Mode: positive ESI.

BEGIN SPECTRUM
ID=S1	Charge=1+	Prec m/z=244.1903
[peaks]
71.049/64 <C4H7O+>,79.054/52 <C6H7+>,81.070/134 <C6H9+>,95.085/147 <C7H11+>,99.044/63 <C5H7O2+>,105.070/108 <C8H9+>,107.086/135 <C8H11+>,109.065/56 <C7H9O+>,
109.101/163 <C8H13+>,119.085/49 <C9H11+>,121.101/126 <C9H13+>,125.096/62 <C8H13O+>,130.123/118 <C7H16NO+>,131.085/100 <C10H11+>,133.101/118 <C10H13+>,135.080/54,
137.060/136,145.101/46 <C11H13+ loss of C2H13NO3>,147.080/48,149.096/68 <C10H13O+ loss of C3H13NO2>,151.075/73,161.096/54,163.112/140 <C11H15O+ loss of C2H11NO2>,165.091/108,
173.097/61,179.106/117,181.086/52,184.037/56,191.107/162,198.185/999 <C12H24NO+ loss of CH2O2>,199.189/121,203.066/113,
207.102/50,209.117/306,209.153/68 <C13H21O2+ loss of H2O + NH3>,221.076/52
END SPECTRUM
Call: Composition C13H26NO3+; not identified further. RT = 503 s

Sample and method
Organisms in the study include: Bacteria, Fungi
Mass spectrometer: Q Exactive Plus
Run details: material: wood shavings extract; method: reverse phase LC-MS/MS, Q Exactive Plus; extract: 50% methanol soak
Project: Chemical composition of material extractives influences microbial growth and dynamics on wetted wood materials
Keywords: metabolomics, built environment, wood
MassIVE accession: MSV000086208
